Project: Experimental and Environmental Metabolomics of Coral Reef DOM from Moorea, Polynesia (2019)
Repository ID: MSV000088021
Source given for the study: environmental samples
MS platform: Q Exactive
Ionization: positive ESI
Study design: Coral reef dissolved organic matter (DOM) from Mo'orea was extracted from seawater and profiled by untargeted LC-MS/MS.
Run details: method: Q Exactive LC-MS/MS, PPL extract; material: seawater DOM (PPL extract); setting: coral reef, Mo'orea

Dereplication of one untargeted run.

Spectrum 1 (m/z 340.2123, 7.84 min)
Mz: 105.070 intensity: 289 label: C8H9+, Mz: 119.086 intensity: 259 label: C9H11+
Mz: 125.060 intensity: 267 label: C7H9O2+, Mz: 131.086 intensity: 384 label: C10H11+
Mz: 143.071 intensity: 295 label: C7H11O3+, Mz: 145.101 intensity: 316
Mz: 177.091 intensity: 290 label: C11H13O2+, Mz: 185.133 intensity: 439 label: C14H17+
Mz: 199.148 intensity: 441 label: C15H19+, Mz: 209.133 intensity: 411 label: C16H17+
Mz: 227.143 intensity: 1000 label: C16H19O+, Mz: 245.154 intensity: 625 label: C16H21O2+
Mz: 255.138 intensity: 849 label: C17H19O2+, Mz: 259.169 intensity: 654 label: C17H23O2+
Mz: 273.149 intensity: 930 label: C17H21O3+, Mz: 287.164 intensity: 459 label: C18H23O3+
Mz: 305.175 intensity: 725 label: C18H25O4+, Mz: 323.186 intensity: 538 label: C18H27O5+
ID: Likely formula C18H26O5 ([M+NH4]+, ion C18H30NO5+). (p = 0.99)

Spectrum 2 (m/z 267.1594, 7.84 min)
Mz: 93.070 intensity: 173 label: C7H9+, Mz: 95.086 intensity: 153 label: C7H11+
Mz: 97.065 intensity: 337 label: C6H9O+, Mz: 119.086 intensity: 116 label: C9H11+
Mz: 123.081 intensity: 142 label: C8H11O+, Mz: 133.101 intensity: 114
Mz: 139.076 intensity: 127 label: C8H11O2+, Mz: 151.076 intensity: 152 label: C9H11O2+
Mz: 151.112 intensity: 169 label: C10H15O+, Mz: 175.112 intensity: 152 label: C12H15O+
Mz: 189.128 intensity: 274 label: C13H17O+, Mz: 193.123 intensity: 344 label: C12H17O2+
Mz: 207.138 intensity: 1000 label: C13H19O2+, Mz: 217.123 intensity: 551 label: C14H17O2+
Mz: 221.154 intensity: 114 label: C14H21O2+, Mz: 235.133 intensity: 972 label: C14H19O3+
Mz: 249.149 intensity: 254 label: C15H21O3+, Mz: 267.160 intensity: 929 label: precursor
ID: The ion is C15H23O4+. (p = 1.00)

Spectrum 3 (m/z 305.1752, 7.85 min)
Mz: 107.086 intensity: 353 label: C8H11+, Mz: 119.086 intensity: 321 label: C9H11+
Mz: 131.086 intensity: 364 label: C10H11+, Mz: 145.101 intensity: 404
Mz: 157.101 intensity: 482 label: C12H13+, Mz: 159.117 intensity: 362 label: C12H15+
Mz: 171.117 intensity: 348 label: C13H15+, Mz: 185.133 intensity: 436 label: C14H17+
Mz: 199.148 intensity: 369 label: C15H19+, Mz: 209.133 intensity: 512 label: C16H17+
Mz: 213.128 intensity: 355 label: C15H17O+, Mz: 227.143 intensity: 674 label: C16H19O+
Mz: 245.154 intensity: 408 label: C16H21O2+, Mz: 255.138 intensity: 669 label: C17H19O2+
Mz: 259.170 intensity: 361 label: C17H23O2+, Mz: 273.149 intensity: 444 label: C17H21O3+
Mz: 287.165 intensity: 678 label: C18H23O3+, Mz: 305.175 intensity: 1000 label: precursor
ID: The ion is C18H25O4+. (p = 1.00)

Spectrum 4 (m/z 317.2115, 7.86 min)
Mz: 81.070 intensity: 232 label: C6H9+, Mz: 95.086 intensity: 275 label: C7H11+
Mz: 97.065 intensity: 301 label: C6H9O+, Mz: 105.070 intensity: 243 label: C8H9+
Mz: 109.101 intensity: 329 label: C8H13+, Mz: 119.086 intensity: 243 label: C9H11+
Mz: 131.086 intensity: 240 label: C10H11+, Mz: 141.055 intensity: 1000 label: C7H9O3+
Mz: 145.101 intensity: 263, Mz: 159.065 intensity: 331
Mz: 185.133 intensity: 299 label: C14H17+, Mz: 187.060 intensity: 771
Mz: 213.128 intensity: 284 label: C15H17O+, Mz: 231.138 intensity: 257 label: C15H19O2+
Mz: 243.122 intensity: 887, Mz: 257.136 intensity: 254
Mz: 299.200 intensity: 387, Mz: 317.210 intensity: 569 label: precursor
ID: The ion is C20H29O3+. (p = 1.00)

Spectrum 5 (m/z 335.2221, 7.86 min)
Mz: 81.070 intensity: 437 label: C6H9+, Mz: 95.086 intensity: 590 label: C7H11+
Mz: 107.086 intensity: 369 label: C8H11+, Mz: 109.101 intensity: 394 label: C8H13+
Mz: 119.086 intensity: 434 label: C9H11+, Mz: 121.101 intensity: 381
Mz: 133.101 intensity: 414, Mz: 145.101 intensity: 353
Mz: 159.117 intensity: 454 label: C12H15+, Mz: 171.117 intensity: 377 label: C13H15+
Mz: 173.133 intensity: 463 label: C13H17+, Mz: 205.123 intensity: 399 label: C13H17O2+
Mz: 243.138 intensity: 591, Mz: 299.201 intensity: 760 label: C20H27O2+
Mz: 305.211 intensity: 411 label: C19H29O3+, Mz: 317.175 intensity: 561
Mz: 317.212 intensity: 1000 label: C20H29O3+, Mz: 335.222 intensity: 521 label: precursor
ID: The ion is C20H31O4+. (p = 1.00)

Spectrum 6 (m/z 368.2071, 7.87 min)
Mz: 105.070 intensity: 180 label: C8H9+, Mz: 199.149 intensity: 157 label: C15H19+
Mz: 209.133 intensity: 202 label: C16H17+, Mz: 213.091 intensity: 243
Mz: 215.143 intensity: 198 label: C15H19O+, Mz: 227.143 intensity: 314 label: C16H19O+
Mz: 245.154 intensity: 222 label: C16H21O2+, Mz: 255.138 intensity: 814 label: C17H19O2+
Mz: 273.149 intensity: 1000 label: C17H21O3+, Mz: 287.164 intensity: 220 label: C18H23O3+
Mz: 291.159 intensity: 958 label: C17H23O4+, Mz: 305.175 intensity: 222 label: C18H25O4+
Mz: 315.159 intensity: 174 label: C19H23O4+, Mz: 315.196 intensity: 194
Mz: 319.154 intensity: 268 label: C18H23O5+, Mz: 333.170 intensity: 474 label: C19H25O5+
Mz: 333.207 intensity: 196, Mz: 351.180 intensity: 387 label: C19H27O6+
ID: Likely formula C19H26O6 ([M+NH4]+, ion C19H30NO6+). (p = 0.99)

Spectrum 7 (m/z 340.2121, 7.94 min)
Mz: 105.070 intensity: 365 label: C8H9+, Mz: 119.086 intensity: 315 label: C9H11+
Mz: 131.086 intensity: 395 label: C10H11+, Mz: 145.101 intensity: 529
Mz: 157.101 intensity: 282 label: C12H13+, Mz: 163.112 intensity: 315 label: C11H15O+
Mz: 169.101 intensity: 284 label: C13H13+, Mz: 185.133 intensity: 413 label: C14H17+
Mz: 199.148 intensity: 362 label: C15H19+, Mz: 209.133 intensity: 429 label: C16H17+
Mz: 227.143 intensity: 953 label: C16H19O+, Mz: 245.154 intensity: 468 label: C16H21O2+
Mz: 255.138 intensity: 1000 label: C17H19O2+, Mz: 259.170 intensity: 548 label: C17H23O2+
Mz: 273.149 intensity: 769 label: C17H21O3+, Mz: 287.164 intensity: 662 label: C18H23O3+
Mz: 305.176 intensity: 787 label: C18H25O4+, Mz: 323.187 intensity: 906 label: C18H27O5+
ID: The ion is C18H30NO5+. (p = 1.00)

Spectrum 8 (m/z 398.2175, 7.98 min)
Mz: 107.086 intensity: 262 label: C8H11+, Mz: 119.086 intensity: 268 label: C9H11+
Mz: 133.101 intensity: 231, Mz: 243.139 intensity: 260
Mz: 257.154 intensity: 292 label: C17H21O2+, Mz: 285.149 intensity: 336 label: C18H21O3+
Mz: 299.165 intensity: 279 label: C19H23O3+, Mz: 303.159 intensity: 447 label: C18H23O4+
Mz: 313.144 intensity: 237 label: C19H21O4+, Mz: 317.175 intensity: 427 label: C19H25O4+
Mz: 321.170 intensity: 354 label: C18H25O5+, Mz: 331.154 intensity: 402 label: C19H23O5+
Mz: 335.186 intensity: 402 label: C19H27O5+, Mz: 345.170 intensity: 473 label: C20H25O5+
Mz: 345.207 intensity: 282, Mz: 349.165 intensity: 455 label: C19H25O6+
Mz: 363.181 intensity: 1000 label: C20H27O6+, Mz: 381.191 intensity: 594 label: C20H29O7+
ID: Likely formula C20H28O7 ([M+NH4]+, ion C20H32NO7+). (p = 0.97)

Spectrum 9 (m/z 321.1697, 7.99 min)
Mz: 81.070 intensity: 359 label: C6H9+, Mz: 83.086 intensity: 1000 label: C6H11+
Mz: 89.060 intensity: 543, Mz: 95.086 intensity: 351 label: C7H11+
Mz: 97.101 intensity: 355 label: C7H13+, Mz: 107.086 intensity: 352 label: C8H11+
Mz: 119.086 intensity: 416 label: C9H11+, Mz: 145.101 intensity: 367
Mz: 157.101 intensity: 358 label: C12H13+, Mz: 197.133 intensity: 470 label: C15H17+
Mz: 215.143 intensity: 379 label: C15H19O+, Mz: 225.128 intensity: 341 label: C16H17O+
Mz: 243.138 intensity: 626 label: C16H19O2+, Mz: 257.154 intensity: 363 label: C17H21O2+
Mz: 261.149 intensity: 333 label: C16H21O3+, Mz: 271.133 intensity: 335 label: C17H19O3+
Mz: 303.159 intensity: 489 label: C18H23O4+, Mz: 321.170 intensity: 492 label: precursor
ID: The ion is C18H25O5+. (p = 0.99)

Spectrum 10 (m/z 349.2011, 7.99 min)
Mz: 81.070 intensity: 296 label: C6H9+, Mz: 93.070 intensity: 295 label: C7H9+
Mz: 95.086 intensity: 641 label: C7H11+, Mz: 105.070 intensity: 345 label: C8H9+
Mz: 107.086 intensity: 349 label: C8H11+, Mz: 109.101 intensity: 286 label: C8H13+
Mz: 119.086 intensity: 407 label: C9H11+, Mz: 121.101 intensity: 271
Mz: 131.086 intensity: 255 label: C10H11+, Mz: 133.101 intensity: 332
Mz: 145.101 intensity: 381, Mz: 157.101 intensity: 291 label: C12H13+
Mz: 159.117 intensity: 305 label: C12H15+, Mz: 171.117 intensity: 266 label: C13H15+
Mz: 285.185 intensity: 372 label: C19H25O2+, Mz: 303.195 intensity: 330 label: C19H27O3+
Mz: 331.191 intensity: 320 label: C20H27O4+, Mz: 349.201 intensity: 1000 label: precursor
ID: Likely formula C20H28O5 ([M+H]+, ion C20H29O5+). (p = 0.88)

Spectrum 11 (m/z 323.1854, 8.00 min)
Mz: 105.070 intensity: 391 label: C8H9+, Mz: 107.086 intensity: 335 label: C8H11+
Mz: 119.086 intensity: 373 label: C9H11+, Mz: 131.086 intensity: 365 label: C10H11+
Mz: 133.101 intensity: 369, Mz: 143.086 intensity: 358 label: C11H11+
Mz: 145.101 intensity: 708, Mz: 157.101 intensity: 497 label: C12H13+
Mz: 159.117 intensity: 470 label: C12H15+, Mz: 185.133 intensity: 756 label: C14H17+
Mz: 199.148 intensity: 548 label: C15H19+, Mz: 227.143 intensity: 1000 label: C16H19O+
Mz: 231.102 intensity: 449, Mz: 245.154 intensity: 655 label: C16H21O2+
Mz: 255.138 intensity: 469 label: C17H19O2+, Mz: 259.169 intensity: 321 label: C17H23O2+
Mz: 273.149 intensity: 560 label: C17H21O3+, Mz: 287.165 intensity: 343 label: C18H23O3+
ID: The ion is C18H27O5+. (p = 1.00) Possibly an in-source product of 7.

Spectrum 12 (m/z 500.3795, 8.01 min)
Mz: 81.070 intensity: 123 label: C6H9+, Mz: 93.070 intensity: 105 label: C7H9+
Mz: 95.049 intensity: 114 label: C6H7O+, Mz: 95.086 intensity: 114 label: C7H11+
Mz: 97.065 intensity: 120 label: C6H9O+, Mz: 107.086 intensity: 128 label: C8H11+
Mz: 109.065 intensity: 140 label: C7H9O+, Mz: 115.075 intensity: 272 label: C6H11O2+
Mz: 117.055 intensity: 98 label: C5H9O3+, Mz: 117.091 intensity: 1000 label: C6H13O2+
Mz: 119.049 intensity: 101 label: C8H7O+, Mz: 119.086 intensity: 109 label: C9H11+
Mz: 121.065 intensity: 99 label: C8H9O+, Mz: 123.081 intensity: 102 label: C8H11O+
Mz: 133.101 intensity: 105, Mz: 175.133 intensity: 455 label: C9H19O3+
Mz: 192.138 intensity: 304 label: C12H18NO+, Mz: 233.175 intensity: 196 label: C12H25O4+
ID: The ion is C24H54NO9+. (p = 1.00)

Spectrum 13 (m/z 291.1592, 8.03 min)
Mz: 105.070 intensity: 211 label: C8H9+, Mz: 107.086 intensity: 205 label: C8H11+
Mz: 119.086 intensity: 238 label: C9H11+, Mz: 131.086 intensity: 208 label: C10H11+
Mz: 143.086 intensity: 228 label: C11H11+, Mz: 145.101 intensity: 427
Mz: 157.101 intensity: 306 label: C12H13+, Mz: 159.117 intensity: 254 label: C12H15+
Mz: 171.117 intensity: 198 label: C13H15+, Mz: 185.133 intensity: 292 label: C14H17+
Mz: 199.148 intensity: 243, Mz: 227.143 intensity: 420 label: C16H19O+
Mz: 231.102 intensity: 199 label: C14H15O3+, Mz: 231.138 intensity: 233 label: C15H19O2+
Mz: 245.154 intensity: 829 label: C16H21O2+, Mz: 255.138 intensity: 410 label: C17H19O2+
Mz: 273.149 intensity: 1000 label: C17H21O3+, Mz: 291.160 intensity: 621 label: precursor
ID: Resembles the [M+H]+ spectrum of parthenolide (C=C1C(=O)OC2C1CCC(C)=CCCC1(C)OC21, m/z 249.1485); the precursor differs by +C2H2O. So [M+H]+ of C17H22O4. Likely change: an acetyl group added. The scaffold is a hypothesis.

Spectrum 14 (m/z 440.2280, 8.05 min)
Mz: 81.070 intensity: 416 label: C6H9+, Mz: 95.086 intensity: 464 label: C7H11+
Mz: 101.060 intensity: 444 label: C5H9O2+, Mz: 107.086 intensity: 544 label: C8H11+
Mz: 109.101 intensity: 478 label: C8H13+, Mz: 119.086 intensity: 440 label: C9H11+
Mz: 121.101 intensity: 447, Mz: 133.101 intensity: 414
Mz: 137.096 intensity: 476 label: C9H13O+, Mz: 327.159 intensity: 444 label: C20H23O4+
Mz: 345.170 intensity: 542 label: C20H25O5+, Mz: 359.186 intensity: 493 label: C21H27O5+
Mz: 373.164 intensity: 443 label: C21H25O6+, Mz: 387.180 intensity: 487 label: C22H27O6+
Mz: 391.175 intensity: 517 label: C21H27O7+, Mz: 405.191 intensity: 1000 label: C22H29O7+
Mz: 423.201 intensity: 528 label: C22H31O8+, Mz: 440.227 intensity: 498 label: precursor
ID: Likely formula C22H30O8 ([M+NH4]+, ion C22H34NO8+). (p = 0.96)

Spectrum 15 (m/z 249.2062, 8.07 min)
Mz: 81.070 intensity: 181 label: C6H9+, Mz: 93.070 intensity: 166 label: C7H9+
Mz: 101.096 intensity: 261 label: C6H13O+, Mz: 107.086 intensity: 256 label: C8H11+
Mz: 109.065 intensity: 169 label: C7H9O+, Mz: 115.112 intensity: 211 label: C7H15O+
Mz: 117.091 intensity: 1000 label: C6H13O2+, Mz: 119.086 intensity: 198 label: C9H11+
Mz: 122.109 intensity: 217, Mz: 143.086 intensity: 165
Mz: 145.101 intensity: 184, Mz: 173.154 intensity: 283 label: C10H21O2+
Mz: 189.091 intensity: 221, Mz: 189.127 intensity: 246
Mz: 203.107 intensity: 169, Mz: 203.143 intensity: 191
Mz: 231.102 intensity: 292, Mz: 231.138 intensity: 328
ID: Likely formula C13H28O4 ([M+H]+, ion C13H29O4+). Likely class: Organooxygen compounds. (p = 0.91)

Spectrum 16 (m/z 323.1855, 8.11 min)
Mz: 81.070 intensity: 344 label: C6H9+, Mz: 107.086 intensity: 351 label: C8H11+
Mz: 119.086 intensity: 306 label: C9H11+, Mz: 131.086 intensity: 396 label: C10H11+
Mz: 133.101 intensity: 356, Mz: 145.101 intensity: 552
Mz: 149.096 intensity: 375 label: C10H13O+, Mz: 157.101 intensity: 473 label: C12H13+
Mz: 159.117 intensity: 437 label: C12H15+, Mz: 185.133 intensity: 659 label: C14H17+
Mz: 199.148 intensity: 690 label: C15H19+, Mz: 227.143 intensity: 1000 label: C16H19O+
Mz: 231.102 intensity: 524, Mz: 245.154 intensity: 654 label: C16H21O2+
Mz: 255.138 intensity: 654 label: C17H19O2+, Mz: 273.149 intensity: 787 label: C17H21O3+
Mz: 287.164 intensity: 398 label: C18H23O3+, Mz: 305.175 intensity: 358 label: C18H25O4+
ID: Likely formula C18H26O5 ([M+H]+, ion C18H27O5+). (p = 0.89)

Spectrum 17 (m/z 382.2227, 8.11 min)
Mz: 115.075 intensity: 444 label: C6H11O2+, Mz: 131.086 intensity: 266 label: C10H11+
Mz: 145.101 intensity: 341, Mz: 157.101 intensity: 324 label: C12H13+
Mz: 185.133 intensity: 431 label: C14H17+, Mz: 195.117 intensity: 450 label: C15H15+
Mz: 199.148 intensity: 315 label: C15H19+, Mz: 209.133 intensity: 397 label: C16H17+
Mz: 213.128 intensity: 711, Mz: 227.143 intensity: 921
Mz: 255.138 intensity: 430 label: C17H19O2+, Mz: 269.154 intensity: 346 label: C18H21O2+
Mz: 287.165 intensity: 446 label: C18H23O3+, Mz: 301.180 intensity: 388 label: C19H25O3+
Mz: 319.191 intensity: 326 label: C19H27O4+, Mz: 329.175 intensity: 388 label: C20H25O4+
Mz: 347.186 intensity: 1000 label: C20H27O5+, Mz: 365.197 intensity: 498 label: C20H29O6+
ID: Likely formula C20H28O6 ([M+NH4]+, ion C20H32NO6+). (p = 0.94)

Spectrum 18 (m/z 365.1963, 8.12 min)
Mz: 81.070 intensity: 524 label: C6H9+, Mz: 93.070 intensity: 563 label: C7H9+
Mz: 95.086 intensity: 596 label: C7H11+, Mz: 105.070 intensity: 572 label: C8H9+
Mz: 107.086 intensity: 687 label: C8H11+, Mz: 109.101 intensity: 567 label: C8H13+
Mz: 119.086 intensity: 580 label: C9H11+, Mz: 121.101 intensity: 529
Mz: 145.101 intensity: 646, Mz: 157.101 intensity: 597 label: C12H13+
Mz: 159.117 intensity: 572 label: C12H15+, Mz: 171.117 intensity: 562 label: C13H15+
Mz: 227.143 intensity: 670 label: C16H19O+, Mz: 287.165 intensity: 703 label: C18H23O3+
Mz: 301.180 intensity: 667 label: C19H25O3+, Mz: 329.175 intensity: 563 label: C20H25O4+
Mz: 347.186 intensity: 1000 label: C20H27O5+, Mz: 365.197 intensity: 651 label: precursor
ID: The ion is C20H29O6+. (p = 1.00)

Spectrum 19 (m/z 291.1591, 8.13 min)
Mz: 107.086 intensity: 468 label: C8H11+, Mz: 119.086 intensity: 483 label: C9H11+
Mz: 131.086 intensity: 411 label: C10H11+, Mz: 133.101 intensity: 456
Mz: 145.101 intensity: 541, Mz: 157.101 intensity: 525 label: C12H13+
Mz: 159.117 intensity: 468 label: C12H15+, Mz: 171.117 intensity: 540 label: C13H15+
Mz: 185.133 intensity: 508 label: C14H17+, Mz: 199.148 intensity: 520
Mz: 213.127 intensity: 408 label: C15H17O+, Mz: 227.143 intensity: 524 label: C16H19O+
Mz: 231.138 intensity: 482 label: C15H19O2+, Mz: 245.154 intensity: 741 label: C16H21O2+
Mz: 255.138 intensity: 410 label: C17H19O2+, Mz: 273.149 intensity: 907 label: C17H21O3+
Mz: 273.185 intensity: 464, Mz: 291.160 intensity: 1000 label: precursor
ID: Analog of parthenolide (C=C1C(=O)OC2C1CCC(C)=CCCC1(C)OC21); mass difference +42.0106, +C2H2O. Formula C17H22O4, [M+H]+. The formula is firmer than the structure.

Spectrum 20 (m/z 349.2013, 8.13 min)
Mz: 81.070 intensity: 535 label: C6H9+, Mz: 93.070 intensity: 467 label: C7H9+
Mz: 95.086 intensity: 583 label: C7H11+, Mz: 105.070 intensity: 553 label: C8H9+
Mz: 107.086 intensity: 676 label: C8H11+, Mz: 119.086 intensity: 593 label: C9H11+
Mz: 133.101 intensity: 542, Mz: 145.101 intensity: 611
Mz: 151.076 intensity: 482 label: C9H11O2+, Mz: 157.101 intensity: 493 label: C12H13+
Mz: 159.117 intensity: 493 label: C12H15+, Mz: 171.117 intensity: 489 label: C13H15+
Mz: 183.117 intensity: 482 label: C14H15+, Mz: 229.123 intensity: 479 label: C15H17O2+
Mz: 285.185 intensity: 1000 label: C19H25O2+, Mz: 313.180 intensity: 748 label: C20H25O3+
Mz: 331.191 intensity: 916 label: C20H27O4+, Mz: 349.202 intensity: 928 label: precursor
ID: The ion is C20H29O5+. (p = 1.00)

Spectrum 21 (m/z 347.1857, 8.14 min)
Mz: 95.086 intensity: 250 label: C7H11+, Mz: 105.070 intensity: 250 label: C8H9+
Mz: 107.086 intensity: 295 label: C8H11+, Mz: 119.086 intensity: 291 label: C9H11+
Mz: 133.101 intensity: 232, Mz: 143.086 intensity: 230 label: C11H11+
Mz: 145.101 intensity: 302, Mz: 157.101 intensity: 307 label: C12H13+
Mz: 159.117 intensity: 267 label: C12H15+, Mz: 171.117 intensity: 285 label: C13H15+
Mz: 227.143 intensity: 232 label: C16H19O+, Mz: 269.154 intensity: 262 label: C18H21O2+
Mz: 283.169 intensity: 304 label: C19H23O2+, Mz: 291.123 intensity: 388 label: C16H19O5+
Mz: 301.180 intensity: 312 label: C19H25O3+, Mz: 311.165 intensity: 236 label: C20H23O3+
Mz: 329.175 intensity: 509 label: C20H25O4+, Mz: 347.186 intensity: 1000 label: precursor
ID: The ion is C20H27O5+. (p = 1.00)

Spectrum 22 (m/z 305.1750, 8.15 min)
Mz: 81.070 intensity: 311 label: C6H9+, Mz: 107.086 intensity: 314 label: C8H11+
Mz: 119.086 intensity: 361 label: C9H11+, Mz: 131.086 intensity: 321 label: C10H11+
Mz: 143.086 intensity: 312 label: C11H11+, Mz: 145.101 intensity: 355
Mz: 157.101 intensity: 421 label: C12H13+, Mz: 159.117 intensity: 394 label: C12H15+
Mz: 171.117 intensity: 300 label: C13H15+, Mz: 185.133 intensity: 383 label: C14H17+
Mz: 199.148 intensity: 383 label: C15H19+, Mz: 209.133 intensity: 294 label: C16H17+
Mz: 227.143 intensity: 652 label: C16H19O+, Mz: 245.154 intensity: 392 label: C16H21O2+
Mz: 255.138 intensity: 303 label: C17H19O2+, Mz: 273.149 intensity: 311 label: C17H21O3+
Mz: 287.164 intensity: 591 label: C18H23O3+, Mz: 305.175 intensity: 1000 label: precursor
ID: The ion is C18H25O4+. (p = 1.00)

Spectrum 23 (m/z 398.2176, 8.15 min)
Mz: 169.101 intensity: 902 label: C13H13+, Mz: 183.117 intensity: 344 label: C14H15+
Mz: 209.133 intensity: 425 label: C16H17+, Mz: 211.148 intensity: 835 label: C16H19+
Mz: 239.143 intensity: 1000 label: C17H19O+, Mz: 257.154 intensity: 391 label: C17H21O2+
Mz: 271.170 intensity: 335 label: C18H23O2+, Mz: 285.149 intensity: 414 label: C18H21O3+
Mz: 303.160 intensity: 517 label: C18H23O4+, Mz: 317.175 intensity: 485 label: C19H25O4+
Mz: 321.170 intensity: 339 label: C18H25O5+, Mz: 331.154 intensity: 470 label: C19H23O5+
Mz: 331.191 intensity: 411, Mz: 335.186 intensity: 569 label: C19H27O5+
Mz: 345.170 intensity: 395 label: C20H25O5+, Mz: 349.165 intensity: 486 label: C19H25O6+
Mz: 363.181 intensity: 859 label: C20H27O6+, Mz: 381.191 intensity: 557 label: C20H29O7+
ID: Likely formula C20H28O7 ([M+NH4]+, ion C20H32NO7+). (p = 0.99)

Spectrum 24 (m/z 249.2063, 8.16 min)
Mz: 97.101 intensity: 159 label: C7H13+, Mz: 105.070 intensity: 71 label: C8H9+
Mz: 107.086 intensity: 102 label: C8H11+, Mz: 115.112 intensity: 945 label: C7H15O+
Mz: 117.091 intensity: 1000 label: C6H13O2+, Mz: 119.086 intensity: 110 label: C9H11+
Mz: 121.101 intensity: 90, Mz: 133.101 intensity: 75
Mz: 145.101 intensity: 73, Mz: 147.081 intensity: 67
Mz: 161.096 intensity: 77, Mz: 171.117 intensity: 69
Mz: 173.154 intensity: 855 label: C10H21O2+, Mz: 189.091 intensity: 83
Mz: 189.128 intensity: 112, Mz: 203.143 intensity: 112
Mz: 231.138 intensity: 179, Mz: 249.207 intensity: 66 label: precursor
ID: Likely formula C13H28O4 ([M+H]+, ion C13H29O4+). (p = 0.99)

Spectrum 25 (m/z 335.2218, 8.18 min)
Mz: 81.070 intensity: 273 label: C6H9+, Mz: 95.086 intensity: 343 label: C7H11+
Mz: 109.101 intensity: 224 label: C8H13+, Mz: 119.086 intensity: 252 label: C9H11+
Mz: 133.101 intensity: 230, Mz: 159.117 intensity: 247 label: C12H15+
Mz: 171.117 intensity: 279 label: C13H15+, Mz: 173.133 intensity: 417 label: C13H17+
Mz: 185.133 intensity: 210 label: C14H17+, Mz: 199.148 intensity: 239 label: C15H19+
Mz: 205.122 intensity: 358 label: C13H17O2+, Mz: 217.123 intensity: 290 label: C14H17O2+
Mz: 219.138 intensity: 331 label: C14H19O2+, Mz: 243.138 intensity: 475
Mz: 299.200 intensity: 712 label: C20H27O2+, Mz: 305.211 intensity: 519 label: C19H29O3+
Mz: 317.211 intensity: 1000 label: C20H29O3+, Mz: 335.222 intensity: 524 label: precursor
ID: Likely formula C20H30O4 ([M+H]+, ion C20H31O4+). (p = 0.83)

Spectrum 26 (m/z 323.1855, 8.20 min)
Mz: 105.070 intensity: 68 label: C8H9+, Mz: 119.086 intensity: 53 label: C9H11+
Mz: 131.086 intensity: 48 label: C10H11+, Mz: 143.086 intensity: 53 label: C11H11+
Mz: 145.101 intensity: 88, Mz: 157.101 intensity: 55 label: C12H13+
Mz: 169.101 intensity: 66 label: C13H13+, Mz: 173.096 intensity: 48 label: C12H13O+
Mz: 189.091 intensity: 66 label: C12H13O2+, Mz: 199.148 intensity: 58 label: C15H19+
Mz: 209.133 intensity: 75 label: C16H17+, Mz: 211.148 intensity: 58 label: C16H19+
Mz: 227.143 intensity: 119 label: C16H19O+, Mz: 229.159 intensity: 44 label: C16H21O+
Mz: 231.138 intensity: 55 label: C15H19O2+, Mz: 245.154 intensity: 496 label: C16H21O2+
Mz: 255.138 intensity: 309 label: C17H19O2+, Mz: 273.149 intensity: 1000 label: C17H21O3+
ID: Likely formula C18H26O5 ([M+H]+, ion C18H27O5+). (p = 0.90)

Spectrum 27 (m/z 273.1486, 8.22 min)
Mz: 105.070 intensity: 168 label: C8H9+, Mz: 119.086 intensity: 129 label: C9H11+
Mz: 131.086 intensity: 127 label: C10H11+, Mz: 143.086 intensity: 151 label: C11H11+
Mz: 145.101 intensity: 249, Mz: 155.086 intensity: 117 label: C12H11+
Mz: 157.101 intensity: 168 label: C12H13+, Mz: 169.101 intensity: 169 label: C13H13+
Mz: 173.096 intensity: 105 label: C12H13O+, Mz: 189.091 intensity: 136 label: C12H13O2+
Mz: 199.076 intensity: 98 label: C13H11O2+, Mz: 199.148 intensity: 128
Mz: 209.133 intensity: 169, Mz: 211.148 intensity: 109
Mz: 227.144 intensity: 211 label: C16H19O+, Mz: 245.154 intensity: 124 label: C16H21O2+
Mz: 255.138 intensity: 383 label: C17H19O2+, Mz: 273.149 intensity: 1000 label: precursor
ID: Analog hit: parthenolide | C=C1C(=O)OC2C1CCC(C)=CCCC1(C)OC21 | [M+H-H2O]+ | delta +42.0106 | +C2H2O. That gives C17H21O3+. The scaffold is a hypothesis. Possibly an in-source product of 26.

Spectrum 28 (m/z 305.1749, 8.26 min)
Mz: 105.070 intensity: 116 label: C8H9+, Mz: 119.086 intensity: 94 label: C9H11+
Mz: 131.086 intensity: 83 label: C10H11+, Mz: 143.086 intensity: 83 label: C11H11+
Mz: 145.101 intensity: 140, Mz: 157.101 intensity: 112 label: C12H13+
Mz: 169.101 intensity: 108 label: C13H13+, Mz: 185.133 intensity: 87 label: C14H17+
Mz: 189.091 intensity: 98 label: C12H13O2+, Mz: 199.148 intensity: 102 label: C15H19+
Mz: 209.133 intensity: 113 label: C16H17+, Mz: 227.143 intensity: 191 label: C16H19O+
Mz: 231.138 intensity: 87 label: C15H19O2+, Mz: 245.154 intensity: 401 label: C16H21O2+
Mz: 255.138 intensity: 350 label: C17H19O2+, Mz: 273.149 intensity: 1000 label: C17H21O3+
Mz: 287.165 intensity: 97 label: C18H23O3+, Mz: 305.175 intensity: 153 label: precursor
ID: The ion is C18H25O4+. (p = 1.00)

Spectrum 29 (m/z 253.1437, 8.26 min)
Mz: 81.070 intensity: 74 label: C6H9+, Mz: 109.065 intensity: 141 label: C7H9O+
Mz: 119.086 intensity: 69 label: C9H11+, Mz: 127.075 intensity: 152 label: C7H11O2+
Mz: 133.101 intensity: 97, Mz: 147.117 intensity: 83 label: C11H15+
Mz: 151.076 intensity: 133 label: C9H11O2+, Mz: 169.086 intensity: 100 label: C9H13O3+
Mz: 175.112 intensity: 93 label: C12H15O+, Mz: 179.070 intensity: 265 label: C10H11O3+
Mz: 193.122 intensity: 99 label: C12H17O2+, Mz: 197.081 intensity: 613 label: C10H13O4+
Mz: 207.138 intensity: 967 label: C13H19O2+, Mz: 217.123 intensity: 68 label: C14H17O2+
Mz: 221.117 intensity: 97 label: C13H17O3+, Mz: 235.133 intensity: 159 label: C14H19O3+
Mz: 235.169 intensity: 65, Mz: 253.144 intensity: 1000 label: precursor
ID: Likely formula C14H20O4 ([M+H]+, ion C14H21O4+). (p = 0.91)
